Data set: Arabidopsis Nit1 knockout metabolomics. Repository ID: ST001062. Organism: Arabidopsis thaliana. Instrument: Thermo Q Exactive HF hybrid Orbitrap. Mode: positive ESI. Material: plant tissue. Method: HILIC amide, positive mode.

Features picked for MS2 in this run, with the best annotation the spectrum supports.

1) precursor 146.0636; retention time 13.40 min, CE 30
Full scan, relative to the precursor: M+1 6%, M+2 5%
55.0544[62] = C4H7+
61.0109[71] = C2H5S+
65.0057[14] = CH5OS+
72.0808[42] = C4H10N+
75.0264[11] = C3H7S+
81.0333[12] = C5H5O+
82.0653[62] = C5H8N+
87.0263[46] = C4H7S+
98.0600[39] = C5H8NO+
101.0421[68] = C5H9S+
129.8324[10]
146.0632[100] = C6H12NOS+ precursor
Interpretation: Ion formula C6H12NOS+; adduct and structure open. Likely class: Sulfoxides.

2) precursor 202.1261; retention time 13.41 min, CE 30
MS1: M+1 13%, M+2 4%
65.0058[10]
67.0545[1]
79.0545[6] = C6H7+
81.0699[5] = C6H9+
82.0651[8] = C5H8N+
93.0700[18] = C7H9+
95.0857[5] = C7H11+
96.0809[6] = C6H10N+
114.9565[3]
121.1013[8] = C9H13+
132.9670[4]
138.1279[42] = C9H16N+
178.9591[3]
202.1262[100] = C10H20NOS+ precursor
Interpretation: [M+H]+ of C10H19NOS. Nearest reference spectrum 9-methanesulfinylnonanenitrile, CS(=O)CCCCCCCCC#N; the fit is partial, so an isomer is as likely.

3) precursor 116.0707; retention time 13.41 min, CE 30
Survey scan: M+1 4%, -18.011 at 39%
70.0653[100] = C4H8N+
74.0966[2]
116.0708[24] = C5H10NO2+ precursor
Interpretation: Ion formula C5H10NO2+; adduct and structure open. Likely class: Carboxylic acids and derivatives. May be an in-source fragment.

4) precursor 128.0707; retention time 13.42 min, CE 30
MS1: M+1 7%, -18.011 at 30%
82.0653[55] = C5H8N+
100.0756[11] = C5H10NO+
110.0596[18] = C6H8NO+
128.0707[100] = C6H10NO2+ precursor
Interpretation: Ion formula C6H10NO2+; adduct and structure open.

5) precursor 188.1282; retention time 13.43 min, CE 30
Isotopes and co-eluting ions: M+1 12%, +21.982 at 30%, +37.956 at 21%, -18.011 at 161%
65.0059[7]
67.0544[3] = C5H7+
79.0543[13] = C6H7+
82.0654[3] = C5H8N+
83.0855[9] = C6H11+
97.1012[15] = C7H13+
107.0855[27] = C8H11+
124.1121[35] = C8H14N+
125.0962[24] = C8H13O+
135.0806[16] = C9H11O+
142.1228[16] = C8H16NO+
152.1074[6] = C9H14NO+
153.0910[15] = C9H13O2+
170.1177[100] = C9H16NO2+
Interpretation: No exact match. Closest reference: Azelaic acid, O=C(O)CCCCCCCC(=O)O ([M+H]+ 189.1121), shifted by -0.9840 (+HN -O). Ion C9H18NO3+, neutral C9H17NO3. Treat the relationship as a lead only.

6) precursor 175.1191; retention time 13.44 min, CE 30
60.0559[54]
70.0653[58] = C4H8N+
72.0806[3] = C4H10N+
112.0866[3] = C5H10N3+
114.1021[2] = C5H12N3+
116.0706[49] = C5H10NO2+ from *CCCC(N)C(=O)O
130.0868[2]
130.0974[19] = C5H12N3O+
157.1082[1] = C6H13N4O+
158.0925[20] = C6H12N3O2+
160.0509[1]
170.9836[1]
175.1190[100] = C6H15N4O2+ precursor
Interpretation: Level 2: Arginine | C6H14N4O2 | [M+H]+ | NC(N)=NCCCC(N)C(=O)O

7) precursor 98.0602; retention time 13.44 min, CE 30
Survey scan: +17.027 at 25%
53.0390[6] = C4H5+
55.0547[19] = C4H7+
70.0652[33] = C4H8N+
81.0335[4] = C5H5O+
98.0603[100] = C5H8NO+ precursor
Interpretation: Ion formula C5H8NO+; adduct and structure open. May be an in-source fragment.

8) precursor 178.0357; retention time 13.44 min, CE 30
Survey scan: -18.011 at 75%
55.0547[12] = C4H7+
71.9904[15] = C2H2NS+
114.0373[100] = C5H8NS+
119.0528[14] = C5H11OS+
172.9515[2]
178.0347[3] = C6H12NOS2+ precursor
Interpretation: sulforaphane, C[S+]([O-])CCCCN=C=S or a close isomer (C6H11NOS2, [M+H]+). Likely class: Sulfoxides.
Chance of each structure for C6H11NOS2 [M+H]+: 0.47 sulforaphane, C[S+]([O-])CCCCN=C=S | 0.53 not listed

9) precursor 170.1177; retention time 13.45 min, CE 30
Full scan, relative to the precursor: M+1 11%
55.0546[25] = C4H7+
57.0703[12] = C4H9+
67.0543[20] = C5H7+
79.0543[24] = C6H7+
83.0856[59] = C6H11+
93.0700[15] = C7H9+
97.1014[93] = C7H13+
107.0857[76] = C8H11+
124.1123[38] = C8H14N+
125.0963[100] = C8H13O+
135.0807[41] = C9H11O+
142.1229[42] = C8H16NO+
153.0917[17] = C9H13O2+
170.1178[82] = C9H16NO2+ precursor
Interpretation: Ion formula C9H16NO2+; adduct and structure open.

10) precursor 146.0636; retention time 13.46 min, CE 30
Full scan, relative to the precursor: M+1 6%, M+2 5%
55.0545[70] = C4H7+
61.0108[74] = C2H5S+
65.0057[17] = CH5OS+
70.0654[13] = C4H8N+
72.0808[27] = C4H10N+
81.0334[15] = C5H5O+
82.0649[60] = C5H8N+
87.0263[58] = C4H7S+
98.0598[54] = C5H8NO+
101.0418[83] = C5H9S+
146.0636[100] = C6H12NOS+ precursor
Interpretation: Ion formula C6H12NOS+; adduct and structure open. Likely class: Sulfoxides.

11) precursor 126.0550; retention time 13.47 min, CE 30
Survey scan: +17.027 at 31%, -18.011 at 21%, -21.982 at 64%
80.9233[5]
102.0485[7]
108.0445[27] = C6H6NO+
126.0551[100] = C6H8NO2+ precursor
Interpretation: Ion C6H8NO2+, likely [M+H]+ of C6H7NO2; structure open.
Chance of each structure for C6H7NO2 [M+H]+: 0.13 4-Aminocatechol, Nc1ccc(O)c(O)c1 | 0.87 not listed

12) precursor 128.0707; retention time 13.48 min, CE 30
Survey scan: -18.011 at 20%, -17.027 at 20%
55.0548[8] = C4H7+
82.0652[69] = C5H8N+
100.0758[21] = C5H10NO+
101.0191[8]
108.0022[6]
110.0604[13] = C6H8NO+
122.0526[6]
128.0706[100] = C6H10NO2+ precursor
Interpretation: Ion formula C6H10NO2+; adduct and structure open.

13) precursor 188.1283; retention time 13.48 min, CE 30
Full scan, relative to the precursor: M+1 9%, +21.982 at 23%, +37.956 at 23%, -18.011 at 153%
65.0059[5]
67.0545[8] = C5H7+
79.0544[15] = C6H7+
81.0699[4] = C6H9+
83.0857[12] = C6H11+
97.1012[18] = C7H13+
107.0857[33] = C8H11+
124.1123[46] = C8H14N+
125.0961[32] = C8H13O+
135.0805[22] = C9H11O+
142.1226[16] = C8H16NO+
152.1072[4] = C9H14NO+
153.0916[15] = C9H13O2+
170.1177[100] = C9H16NO2+
Interpretation: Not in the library, but it fragments like Azelaic acid (O=C(O)CCCCCCCC(=O)O) offset by -0.9840 = +HN -O. Likely C9H17NO3, observed as [M+H]+. The link is tentative.

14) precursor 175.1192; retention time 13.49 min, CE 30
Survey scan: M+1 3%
60.0559[49]
70.0653[49] = C4H8N+
72.0807[3] = C4H10N+
112.0872[3] = C5H10N3+
116.0708[47] = C5H10NO2+ from *CCCC(N)C(=O)O
130.0874[2]
130.0977[15] = C5H12N3O+
151.9393[3]
157.1082[3] = C6H13N4O+
158.0925[16] = C6H12N3O2+
175.1192[100] = C6H15N4O2+ precursor
Interpretation: Neutral formula C6H14N4O2 ([M+H]+); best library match Arginine, SMILES NC(N)=NCCCC(N)C(=O)O.

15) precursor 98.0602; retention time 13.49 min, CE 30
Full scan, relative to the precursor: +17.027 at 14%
55.0545[18] = C4H7+
70.0652[47] = C4H8N+
81.0335[7] = C5H5O+
98.0602[100] = C5H8NO+ precursor
Interpretation: Ion formula C5H8NO+; adduct and structure open. May be an in-source fragment.

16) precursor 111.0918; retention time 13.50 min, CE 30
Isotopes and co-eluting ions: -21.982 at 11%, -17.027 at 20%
68.0497[13] = C4H6N+
70.0652[18] = C4H8N+
83.0492[4]
83.0601[2] = C4H7N2+
111.0918[100] = C6H11N2+ precursor
Interpretation: Ion formula C6H11N2+; adduct and structure open.

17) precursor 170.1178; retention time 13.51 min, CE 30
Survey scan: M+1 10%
55.0546[28] = C4H7+
67.0543[22] = C5H7+
79.0543[22] = C6H7+
83.0856[63] = C6H11+
86.0601[13] = C4H8NO+
93.0701[18] = C7H9+
97.1013[100] = C7H13+
107.0856[76] = C8H11+
124.1122[40] = C8H14N+
125.0962[97] = C8H13O+
135.0805[37] = C9H11O+
142.1229[43] = C8H16NO+
153.0908[23] = C9H13O2+
170.1173[82] = C9H16NO2+ precursor
Interpretation: Ion formula C9H16NO2+; adduct and structure open.

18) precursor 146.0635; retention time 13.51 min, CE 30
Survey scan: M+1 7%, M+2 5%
55.0546[65] = C4H7+
61.0110[54] = C2H5S+
65.0059[9] = CH5OS+
72.0810[27] = C4H10N+
75.0268[8] = C3H7S+
82.0653[34] = C5H8N+
87.0263[31] = C4H7S+
98.0603[36] = C5H8NO+
101.0420[55] = C5H9S+
146.0635[100] = C6H12NOS+ precursor
Interpretation: Ion formula C6H12NOS+; adduct and structure open.

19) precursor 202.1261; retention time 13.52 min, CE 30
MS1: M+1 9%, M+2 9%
65.0058[12]
67.0544[2]
79.0545[6] = C6H7+
81.0698[4] = C6H9+
82.0652[7] = C5H8N+
93.0701[20] = C7H9+
95.0857[6] = C7H11+
96.0812[7] = C6H10N+
114.9560[4]
121.1014[10] = C9H13+
132.9669[4]
138.1279[43] = C9H16N+
178.9601[5]
202.1262[100] = C10H20NOS+ precursor
Interpretation: Formula C10H19NOS, ion [M+H]+. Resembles 9-methanesulfinylnonanenitrile (CS(=O)CCCCCCCCC#N) but not peak for peak; possibly an isomer.

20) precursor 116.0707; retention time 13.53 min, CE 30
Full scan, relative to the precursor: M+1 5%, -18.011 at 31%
70.0287[2]
70.0653[100] = C4H8N+
74.0961[2]
116.0705[20] = C5H10NO2+ precursor
Interpretation: Ion formula C5H10NO2+; adduct and structure open. Likely class: Carboxylic acids and derivatives. May be an in-source fragment.

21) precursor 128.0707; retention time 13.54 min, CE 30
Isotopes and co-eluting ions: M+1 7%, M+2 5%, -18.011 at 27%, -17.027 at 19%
55.0547[6] = C4H7+
56.0310[5]
82.0652[45] = C5H8N+
100.0759[12] = C5H10NO+
110.0602[22] = C6H8NO+
128.0708[100] = C6H10NO2+ precursor
Interpretation: Ion formula C6H10NO2+; adduct and structure open.

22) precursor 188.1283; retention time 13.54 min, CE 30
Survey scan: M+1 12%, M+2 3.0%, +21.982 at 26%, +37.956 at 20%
67.0545[4] = C5H7+
79.0542[16] = C6H7+
82.0655[7] = C5H8N+
83.0856[11] = C6H11+
97.1012[19] = C7H13+
107.0855[29] = C8H11+
124.1122[39] = C8H14N+
125.0963[26] = C8H13O+
135.0805[23] = C9H11O+
142.1227[19] = C8H16NO+
152.1070[3] = C9H14NO+
153.0907[17] = C9H13O2+
170.1178[100] = C9H16NO2+
171.1013[4] = C9H15O3+
Interpretation: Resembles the [M+H]+ spectrum of Azelaic acid (O=C(O)CCCCCCCC(=O)O, m/z 189.1121); the precursor differs by +HN -O. So [M+H]+ of C9H17NO3. The link is tentative.

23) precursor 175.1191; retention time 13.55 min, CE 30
60.0559[65]
70.0653[60] = C4H8N+
72.0808[4] = C4H10N+
112.0871[3] = C5H10N3+
116.0708[51] = C5H10NO2+ from *CCCC(N)C(=O)O
130.0872[4]
130.0976[19] = C5H12N3O+
151.9394[4]
157.1076[3] = C6H13N4O+
158.0922[21] = C6H12N3O2+
175.1192[100] = C6H15N4O2+ precursor
Interpretation: Putatively Arginine (C6H14N4O2, [M+H]+): NC(N)=NCCCC(N)C(=O)O

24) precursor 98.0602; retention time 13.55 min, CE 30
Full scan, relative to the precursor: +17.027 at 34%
55.0546[8] = C4H7+
70.0653[47] = C4H8N+
98.0603[100] = C5H8NO+ precursor
Interpretation: Ion formula C5H8NO+; adduct and structure open. May be an in-source fragment.

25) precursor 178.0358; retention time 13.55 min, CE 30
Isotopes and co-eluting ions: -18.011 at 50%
55.0546[14] = C4H7+
71.9905[13] = C2H2NS+
88.0218[4] = C3H6NS+
114.0373[100] = C5H8NS+
119.0520[12] = C5H11OS+
135.1154[2]
160.9800[3]
172.9535[2]
178.0358[3] = C6H12NOS2+ precursor
Interpretation: sulforaphane, C[S+]([O-])CCCCN=C=S or a close isomer (C6H11NOS2, [M+H]+).
Chance of each structure for C6H11NOS2 [M+H]+: 0.47 sulforaphane, C[S+]([O-])CCCCN=C=S | 0.53 not listed

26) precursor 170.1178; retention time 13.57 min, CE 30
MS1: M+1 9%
55.0546[29] = C4H7+
67.0544[23] = C5H7+
69.0336[12] = C4H5O+
79.0543[31] = C6H7+
83.0856[68] = C6H11+
93.0699[18] = C7H9+
97.1013[99] = C7H13+
107.0856[90] = C8H11+
124.1122[46] = C8H14N+
125.0963[100] = C8H13O+
135.0805[48] = C9H11O+
142.1229[43] = C8H16NO+
153.0910[23] = C9H13O2+
170.1174[88] = C9H16NO2+ precursor
Interpretation: Ion formula C9H16NO2+; adduct and structure open.

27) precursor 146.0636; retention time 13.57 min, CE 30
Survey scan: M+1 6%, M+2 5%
55.0545[79] = C4H7+
61.0111[72] = C2H5S+
65.0057[14] = CH5OS+
70.0654[12] = C4H8N+
72.0809[37] = C4H10N+
82.0653[67] = C5H8N+
86.0597[13] = C4H8NO+
87.0263[63] = C4H7S+
98.0602[56] = C5H8NO+
101.0420[60] = C5H9S+
146.0638[100] = C6H12NOS+ precursor
Interpretation: Ion formula C6H12NOS+; adduct and structure open.

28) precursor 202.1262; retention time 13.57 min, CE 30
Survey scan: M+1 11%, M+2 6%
58.0654[1]
65.0058[9]
79.0542[4] = C6H7+
81.0699[4] = C6H9+
82.0653[6] = C5H8N+
93.0700[17] = C7H9+
95.0857[2] = C7H11+
96.0808[6] = C6H10N+
114.9561[5]
121.1014[7] = C9H13+
132.9666[4]
138.1280[37] = C9H16N+
178.9599[5]
202.1262[100] = C10H20NOS+ precursor
Interpretation: Formula C10H19NOS, ion [M+H]+. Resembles 9-methanesulfinylnonanenitrile (C(CCCCCCC#N)CS(C)=O) but not peak for peak; possibly an isomer.

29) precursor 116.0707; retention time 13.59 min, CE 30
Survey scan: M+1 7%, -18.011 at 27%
70.0653[100] = C4H8N+
116.0707[24] = C5H10NO2+ precursor
Interpretation: Ion formula C5H10NO2+; adduct and structure open. Likely class: Carboxylic acids and derivatives. May be an in-source fragment.

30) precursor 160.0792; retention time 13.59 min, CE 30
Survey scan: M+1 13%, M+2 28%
53.0389[15] = C4H5+
55.0546[7] = C4H7+
61.0109[17] = C2H5S+
65.0058[21] = CH5OS+
67.0544[29] = C5H7+
69.0700[30] = C5H9+
70.0652[7] = C4H8N+
79.0543[12] = C6H7+
95.0492[59] = C6H7O+
96.0809[100] = C6H10N+
105.0450[21]
115.0578[16] = C6H11S+
142.9961[29]
160.0790[78] = C7H14NOS+ precursor
Interpretation: Ion formula C7H14NOS+; adduct and structure open.
